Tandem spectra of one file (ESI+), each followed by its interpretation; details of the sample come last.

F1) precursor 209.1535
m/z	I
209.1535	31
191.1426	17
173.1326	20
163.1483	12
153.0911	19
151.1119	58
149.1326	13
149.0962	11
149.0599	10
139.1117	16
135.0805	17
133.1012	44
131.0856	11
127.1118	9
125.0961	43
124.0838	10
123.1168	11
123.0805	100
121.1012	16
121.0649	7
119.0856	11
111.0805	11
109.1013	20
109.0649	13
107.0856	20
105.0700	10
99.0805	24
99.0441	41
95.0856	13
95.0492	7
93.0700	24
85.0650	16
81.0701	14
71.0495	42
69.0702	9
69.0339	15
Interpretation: Ion formula C13H21O2+; adduct and structure open. Estimated probability 1.00. RT 2.0 min.
Fragment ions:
209.1535 precursor
191.1426 C13H19O+ (H2O lost)
173.1326 C13H17+ (2 H2O lost)
163.1483 C12H19+ (CH2O2 lost)
153.0911 C9H13O2+ (C4H8 lost)
151.1119 C10H15O+ (C3H6O lost)
149.1326 C11H17+ (C2H4O2 lost)
149.0962 C10H13O+ (C3H8O lost)
139.1117 C9H15O+ (C4H6O lost)
135.0805 C9H11O+ (C4H10O lost)
133.1012 C10H13+ (C3H8O2 lost)
131.0856 C10H11+ (C3H10O2 lost)
127.1118 C8H15O+ (C5H6O lost)
125.0961 C8H13O+ (C5H8O lost)
123.1168 C9H15+ (C4H6O2 lost)
123.0805 C8H11O+ (C5H10O lost)
121.1012 C9H13+ (C4H8O2 lost)
121.0649 C8H9O+ (C5H12O lost)
119.0856 C9H11+ (C4H10O2 lost)
111.0805 C7H11O+ (C6H10O lost)
109.1013 C8H13+
109.0649 C7H9O+
107.0856 C8H11+
105.0700 C8H9+
99.0805 C6H11O+
99.0441 C5H7O2+
95.0856 C7H11+
95.0492 C6H7O+
93.0700 C7H9+
85.0650 C5H9O+
81.0701 C6H9+
71.0495 C4H7O+
69.0702 C5H9+
69.0339 C4H5O+

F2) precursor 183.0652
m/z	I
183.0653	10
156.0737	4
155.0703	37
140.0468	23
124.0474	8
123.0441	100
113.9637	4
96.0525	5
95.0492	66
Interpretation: Ion C9H11O4+, likely [M+H]+ of C9H10O4; structure open. Estimated probability 0.97. RT 2.0 min.
Fragment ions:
183.0653 precursor
155.0703 C8H11O3+ (CO lost)
140.0468 C7H8O3+•
123.0441 C7H7O2+ (C2H4O2 lost)
95.0492 C6H7O+ (C3H4O3 lost)
Possible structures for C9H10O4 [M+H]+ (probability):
Syringaldehyde, COc1cc(C=O)cc(OC)c1O: 29%
5-hydroxy-2,4-dimethoxybenzaldehyde, COc1cc(OC)c(C=O)cc1O: 3%
4-hydroxy-2,5-dimethoxybenzaldehyde, COc1cc(C=O)c(OC)cc1O: 3%
none of these: 65%

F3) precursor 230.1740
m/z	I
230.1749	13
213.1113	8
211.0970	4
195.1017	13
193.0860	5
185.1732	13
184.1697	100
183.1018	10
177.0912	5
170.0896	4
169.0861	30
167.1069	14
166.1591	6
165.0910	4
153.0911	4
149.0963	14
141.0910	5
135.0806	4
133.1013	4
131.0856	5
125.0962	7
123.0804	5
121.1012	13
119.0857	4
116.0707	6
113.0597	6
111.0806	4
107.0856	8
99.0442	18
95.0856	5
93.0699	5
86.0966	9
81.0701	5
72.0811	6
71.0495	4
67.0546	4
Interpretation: Ion C12H24NO3+, likely [M+H]+ of C12H23NO3; structure open. Estimated probability 0.96. RT 2.0 min.
Fragment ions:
230.1749 precursor
184.1697 C11H22NO+ (CH2O2 lost)
167.1069 C10H15O2+ (C2H9NO lost)
166.1591 C11H20N+ (CH2O2 + H2O lost)
153.0911 C9H13O2+ (C3H11NO lost)
149.0963 C10H13O+ (C2H11NO2 lost)
141.0910 C8H13O2+ (C4H11NO lost)
135.0806 C9H11O+ (C3H13NO2 lost)
131.0856 C10H11+ (C2H13NO3 lost)
125.0962 C8H13O+
123.0804 C8H11O+
121.1012 C9H13+
119.0857 C9H11+
116.0707 C5H10NO2+
113.0597 C6H9O2+
107.0856 C8H11+
99.0442 C5H7O2+
95.0856 C7H11+
93.0699 C7H9+
86.0966 C5H12N+
81.0701 C6H9+
72.0811 C4H10N+

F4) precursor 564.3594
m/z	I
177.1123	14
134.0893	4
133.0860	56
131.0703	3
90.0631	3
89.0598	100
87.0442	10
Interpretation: Level 2: dodecaethylene glycol | C24H50O13 | [M+NH4]+ | OCCOCCOCCOCCOCCOCCOCCOCCOCCOCCOCCOCCO. RT 2.1 min.
Fragment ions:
177.1123 C8H17O4+ from *CCOCCOCCOCCO
133.0860 C6H13O3+ from *CCOCCOCCO
131.0703 C6H11O3+
89.0598 C4H9O2+ from *CCOCCO
87.0442 C4H7O2+

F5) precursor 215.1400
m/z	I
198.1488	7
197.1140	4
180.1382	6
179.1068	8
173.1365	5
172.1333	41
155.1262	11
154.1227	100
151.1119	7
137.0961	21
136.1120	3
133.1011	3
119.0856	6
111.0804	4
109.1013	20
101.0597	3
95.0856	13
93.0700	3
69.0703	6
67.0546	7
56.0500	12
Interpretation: Ion C10H19N2O3+, likely [M+H]+ of C10H18N2O3; structure open. Estimated probability 0.93. RT 2.0 min.
Fragment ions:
172.1333 C9H18NO2+ (HNCO lost)
154.1227 C9H16NO+ (CH3NO2 lost)
137.0961 C9H13O+ (CH6N2O2 lost)
119.0856 C9H11+ (CH8N2O3 lost)
109.1013 C8H13+
95.0856 C7H11+
69.0703 C5H9+
67.0546 C5H7+
56.0500 C3H6N+
Possible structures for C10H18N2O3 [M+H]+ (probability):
Dethiobiotin, CC1NC(=O)NC1CCCCCC(=O)O: 38%
2-[1-[(carbamoylamino)methyl]cyclohexyl]acetic acid, NC(=O)NCC1(CC(=O)O)CCCCC1: 4%
none of these: 58%

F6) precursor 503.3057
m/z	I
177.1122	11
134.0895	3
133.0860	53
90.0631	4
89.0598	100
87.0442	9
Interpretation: Putatively undecaethylene glycol (C22H46O12, [M+H]+): OCCOCCOCCOCCOCCOCCOCCOCCOCCOCCOCCO. RT 2.0 min.
Fragment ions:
177.1122 C8H17O4+ from *CCOCCOCCOCCO
133.0860 C6H13O3+ from *CCOCCOCCO
89.0598 C4H9O2+ from *CCOCCO
87.0442 C4H7O2+

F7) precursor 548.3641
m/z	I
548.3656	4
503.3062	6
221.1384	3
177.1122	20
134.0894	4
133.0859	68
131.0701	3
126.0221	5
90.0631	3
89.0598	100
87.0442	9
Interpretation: Ion C24H54NO12+, likely [M+NH4]+ of C24H50O12; structure open. Estimated probability 0.94. RT 2.0 min.
Fragment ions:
548.3656 precursor
503.3062 C22H47O12+ (C2H7N lost)
177.1122 C8H17O4+
133.0859 C6H13O3+
89.0598 C4H9O2+
87.0442 C4H7O2+
Possible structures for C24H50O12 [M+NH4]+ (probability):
CCOCCOCCOCCOCCOCCOCCOCCOCCOCCOCCOCCO (in silico): 13%
none of these: 87%

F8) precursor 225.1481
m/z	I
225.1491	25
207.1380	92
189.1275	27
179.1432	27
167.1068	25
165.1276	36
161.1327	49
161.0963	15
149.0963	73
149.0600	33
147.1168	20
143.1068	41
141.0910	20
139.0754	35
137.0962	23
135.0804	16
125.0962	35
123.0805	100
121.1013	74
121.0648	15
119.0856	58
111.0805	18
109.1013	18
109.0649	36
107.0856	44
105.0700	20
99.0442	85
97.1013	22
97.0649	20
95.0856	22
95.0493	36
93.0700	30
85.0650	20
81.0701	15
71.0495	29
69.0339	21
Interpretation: Ion formula C13H21O3+; adduct and structure open. Estimated probability 1.00. RT 1.9 min.
Fragment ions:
225.1491 precursor
207.1380 C13H19O2+ (H2O lost)
189.1275 C13H17O+ (2 H2O lost)
179.1432 C12H19O+ (CH2O2 lost)
167.1068 C10H15O2+ (C3H6O lost)
165.1276 C11H17O+ (C2H4O2 lost)
161.1327 C12H17+ (CH2O2 + H2O lost)
161.0963 C11H13O+ (C2H8O2 lost)
149.0963 C10H13O+ (C3H8O2 lost)
147.1168 C11H15+ (C2H6O3 lost)
143.1068 C8H15O2+ (C5H6O lost)
141.0910 C8H13O2+ (C5H8O lost)
139.0754 C8H11O2+ (C5H10O lost)
137.0962 C9H13O+ (C4H8O2 lost)
135.0804 C9H11O+ (C4H10O2 lost)
125.0962 C8H13O+
123.0805 C8H11O+
121.1013 C9H13+
121.0648 C8H9O+
119.0856 C9H11+
111.0805 C7H11O+
109.1013 C8H13+
109.0649 C7H9O+
107.0856 C8H11+
105.0700 C8H9+
99.0442 C5H7O2+
97.1013 C7H13+
97.0649 C6H9O+
95.0856 C7H11+
95.0493 C6H7O+
93.0700 C7H9+
85.0650 C5H9O+
81.0701 C6H9+
71.0495 C4H7O+
69.0339 C4H5O+

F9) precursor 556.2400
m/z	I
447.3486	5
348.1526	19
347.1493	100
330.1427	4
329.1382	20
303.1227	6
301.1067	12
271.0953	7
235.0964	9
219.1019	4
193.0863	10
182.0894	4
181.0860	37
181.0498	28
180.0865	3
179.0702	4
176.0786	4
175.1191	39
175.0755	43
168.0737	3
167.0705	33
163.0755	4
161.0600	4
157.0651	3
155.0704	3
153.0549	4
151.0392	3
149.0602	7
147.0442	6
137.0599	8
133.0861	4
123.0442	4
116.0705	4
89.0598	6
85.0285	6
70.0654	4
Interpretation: Ion C26H38NO12+, likely [M+NH4]+ of C26H34O12; structure open. Estimated probability 0.98. RT 1.9 min.
Fragment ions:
347.1493 C19H23O6+
329.1382 C19H21O5+
303.1227 C17H19O5+
301.1067 C17H17O5+
271.0953 C16H15O4+
235.0964 C13H15O4+
219.1019 C13H15O3+
193.0863 C11H13O3+
181.0860 C10H13O3+
181.0498 C9H9O4+
175.0755 C11H11O2+
167.0705 C9H11O3+
153.0549 C8H9O3+
149.0602 C9H9O2+
147.0442 C9H7O2+
137.0599 C8H9O2+
123.0442 C7H7O2+
89.0598 C4H9O2+
85.0285 C4H5O2+

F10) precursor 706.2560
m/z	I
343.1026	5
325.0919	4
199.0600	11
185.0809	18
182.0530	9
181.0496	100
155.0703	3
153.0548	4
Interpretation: Ion C30H44NO18+, likely [M+NH4]+ of C30H40O18; structure open. Estimated probability 1.00. RT 2.0 min.
Fragment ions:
343.1026 C15H19O9+
325.0919 C15H17O8+
199.0600 C9H11O5+
185.0809 C9H13O4+
181.0496 C9H9O4+

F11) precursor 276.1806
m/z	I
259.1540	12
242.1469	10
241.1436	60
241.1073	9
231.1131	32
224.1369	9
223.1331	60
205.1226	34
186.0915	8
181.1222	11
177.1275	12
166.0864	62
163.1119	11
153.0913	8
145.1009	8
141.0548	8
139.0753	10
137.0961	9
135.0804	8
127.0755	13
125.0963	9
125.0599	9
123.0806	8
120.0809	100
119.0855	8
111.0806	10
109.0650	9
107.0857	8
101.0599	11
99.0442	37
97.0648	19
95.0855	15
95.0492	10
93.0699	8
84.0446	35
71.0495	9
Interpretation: Ion formula C13H26NO5+; adduct and structure open. Estimated probability 1.00. RT 1.9 min.
Fragment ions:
259.1540 C13H23O5+ (NH3 lost)
241.1436 C13H21O4+ (H2O + NH3 lost)
223.1331 C13H19O3+ (2 H2O + NH3 lost)
205.1226 C13H17O2+ (H9NO3 lost)
181.1222 C11H17O2+ (C2H9NO3 lost)
177.1275 C12H17O+ (CH9NO4 lost)
163.1119 C11H15O+
145.1009 C11H13+
141.0548 C7H9O3+
139.0753 C8H11O2+
137.0961 C9H13O+
135.0804 C9H11O+
127.0755 C7H11O2+
125.0963 C8H13O+
125.0599 C7H9O2+
123.0806 C8H11O+
119.0855 C9H11+
111.0806 C7H11O+
109.0650 C7H9O+
107.0857 C8H11+
101.0599 C5H9O2+
99.0442 C5H7O2+
97.0648 C6H9O+
95.0855 C7H11+
95.0492 C6H7O+
93.0699 C7H9+
71.0495 C4H7O+

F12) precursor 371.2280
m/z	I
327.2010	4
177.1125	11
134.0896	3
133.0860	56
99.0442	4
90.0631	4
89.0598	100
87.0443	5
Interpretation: C16H34O9, seen as [M+H]+; assigned to Octaethylene glycol, OCCOCCOCCOCCOCCOCCOCCOCCO. Estimated probability 0.91. RT 1.9 min.
Fragment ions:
177.1125 C8H17O4+ from *CCOCCOCCOCCO
133.0860 C6H13O3+ from *CCOCCOCCO
89.0598 C4H9O2+ from *CCOCCO
87.0443 C4H7O2+
Possible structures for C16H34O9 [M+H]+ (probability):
Octaethylene glycol, OCCOCCOCCOCCOCCOCCOCCOCCO: 91%
none of these: 9%

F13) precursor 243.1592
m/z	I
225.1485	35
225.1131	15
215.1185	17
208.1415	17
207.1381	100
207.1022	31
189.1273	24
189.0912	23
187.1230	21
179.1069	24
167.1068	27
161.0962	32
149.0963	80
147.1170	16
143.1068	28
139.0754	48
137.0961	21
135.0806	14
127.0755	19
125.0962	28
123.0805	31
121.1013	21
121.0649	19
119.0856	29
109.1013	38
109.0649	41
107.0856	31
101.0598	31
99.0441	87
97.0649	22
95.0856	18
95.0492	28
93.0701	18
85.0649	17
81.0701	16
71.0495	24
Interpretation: Ion C13H23O4+, likely [M+H]+ of C13H22O4; structure open. Estimated probability 0.91. RT 1.9 min.
Fragment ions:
225.1485 C13H21O3+ (H2O lost)
207.1381 C13H19O2+ (2 H2O lost)
189.1273 C13H17O+ (3 H2O lost)
179.1069 C11H15O2+ (C2H8O2 lost)
167.1068 C10H15O2+ (C3H8O2 lost)
161.0962 C11H13O+ (C2H10O3 lost)
149.0963 C10H13O+ (C3H10O3 lost)
147.1170 C11H15+ (C2H8O4 lost)
143.1068 C8H15O2+
139.0754 C8H11O2+
137.0961 C9H13O+
127.0755 C7H11O2+
125.0962 C8H13O+
123.0805 C8H11O+
121.1013 C9H13+
121.0649 C8H9O+
119.0856 C9H11+
109.1013 C8H13+
109.0649 C7H9O+
107.0856 C8H11+
101.0598 C5H9O2+
99.0441 C5H7O2+
97.0649 C6H9O+
95.0856 C7H11+
95.0492 C6H7O+
93.0701 C7H9+
85.0649 C5H9O+
81.0701 C6H9+
71.0495 C4H7O+

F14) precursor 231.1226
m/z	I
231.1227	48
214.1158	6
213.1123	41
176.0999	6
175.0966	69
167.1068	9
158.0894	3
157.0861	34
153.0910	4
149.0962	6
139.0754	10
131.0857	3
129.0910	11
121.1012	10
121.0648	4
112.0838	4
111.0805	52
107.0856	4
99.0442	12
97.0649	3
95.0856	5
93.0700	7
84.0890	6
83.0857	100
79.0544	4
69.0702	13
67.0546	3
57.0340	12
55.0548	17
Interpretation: Ion C11H19O5+, likely [M+H]+ of C11H18O5; structure open. Estimated probability 0.89. RT 2.0 min.
Fragment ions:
231.1227 precursor
213.1123 C11H17O4+ (H2O lost)
175.0966 C8H15O4+ (C3H4O lost)
167.1068 C10H15O2+ (CH2O2 + H2O lost)
157.0861 C8H13O3+ (C3H6O2 lost)
149.0962 C10H13O+ (CH6O4 lost)
139.0754 C8H11O2+ (C3H8O3 lost)
129.0910 C7H13O2+
121.1012 C9H13+
121.0648 C8H9O+
111.0805 C7H11O+
99.0442 C5H7O2+
95.0856 C7H11+
93.0700 C7H9+
83.0857 C6H11+
69.0702 C5H9+
57.0340 C3H5O+
55.0548 C4H7+
Possible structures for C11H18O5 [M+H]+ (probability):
8-(oxiran-2-ylmethoxy)-8-oxooctanoic acid, O=C(O)CCCCCCC(=O)OCC1CO1: 28%
none of these: 72%

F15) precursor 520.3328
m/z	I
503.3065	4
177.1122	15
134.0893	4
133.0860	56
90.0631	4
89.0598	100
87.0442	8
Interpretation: Level 2: undecaethylene glycol | C22H46O12 | [M+NH4]+ | OCCOCCOCCOCCOCCOCCOCCOCCOCCOCCOCCO. RT 2.0 min.
Fragment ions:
503.3065 C22H47O12+ (NH3 lost)
177.1122 C8H17O4+ from *CCOCCOCCOCCO
133.0860 C6H13O3+ from *CCOCCOCCO
89.0598 C4H9O2+ from *CCOCCO
87.0442 C4H7O2+

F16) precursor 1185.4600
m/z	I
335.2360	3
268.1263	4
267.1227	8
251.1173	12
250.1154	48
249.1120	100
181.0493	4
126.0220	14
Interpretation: No confident match or formula. RT 2.0 min.

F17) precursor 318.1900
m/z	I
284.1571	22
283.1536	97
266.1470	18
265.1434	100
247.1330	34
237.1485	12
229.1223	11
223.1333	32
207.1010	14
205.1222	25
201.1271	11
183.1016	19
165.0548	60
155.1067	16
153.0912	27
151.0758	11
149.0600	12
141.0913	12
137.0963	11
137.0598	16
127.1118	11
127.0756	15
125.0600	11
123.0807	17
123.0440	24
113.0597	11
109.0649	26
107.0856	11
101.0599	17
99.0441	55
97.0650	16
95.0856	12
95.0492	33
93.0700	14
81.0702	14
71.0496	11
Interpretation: Ion C15H28NO6+, likely [M+NH4]+ of C15H24O6; structure open. Estimated probability 0.94. RT 1.9 min.
Fragment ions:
283.1536 C15H23O5+ (H2O + NH3 lost)
265.1434 C15H21O4+ (2 H2O + NH3 lost)
247.1330 C15H19O3+ (H9NO3 lost)
237.1485 C14H21O3+ (CH7NO3 lost)
229.1223 C15H17O2+ (H11NO4 lost)
223.1333 C13H19O3+ (C2H9NO3 lost)
207.1010 C12H15O3+
205.1222 C13H17O2+
201.1271 C14H17O+
183.1016 C10H15O3+
165.0548 C9H9O3+
155.1067 C9H15O2+
153.0912 C9H13O2+
151.0758 C9H11O2+
149.0600 C9H9O2+
141.0913 C8H13O2+
137.0963 C9H13O+
137.0598 C8H9O2+
127.1118 C8H15O+
127.0756 C7H11O2+
125.0600 C7H9O2+
123.0807 C8H11O+
123.0440 C7H7O2+
113.0597 C6H9O2+
109.0649 C7H9O+
107.0856 C8H11+
101.0599 C5H9O2+
99.0441 C5H7O2+
97.0650 C6H9O+
95.0856 C7H11+
95.0492 C6H7O+
93.0700 C7H9+
81.0702 C6H9+
71.0496 C4H7O+

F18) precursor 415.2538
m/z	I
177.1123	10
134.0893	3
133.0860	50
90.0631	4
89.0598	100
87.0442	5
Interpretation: C18H38O10, [M+H]+: Nonaethylene glycol or an isomer (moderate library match). OCCOCCOCCOCCOCCOCCOCCOCCOCCO. RT 1.9 min.
Fragment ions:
177.1123 C8H17O4+
133.0860 C6H13O3+
89.0598 C4H9O2+
87.0442 C4H7O2+

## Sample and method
Organism or sample type: Homo sapiens
Instrument: Q Exactive
This injection: method: C18 reverse phase, positive ESI, Q Exactive; time: day 1; extract: ethanol-water (9:1); material: feces
Keywords: SEED, untargeted metabolomics, fecal
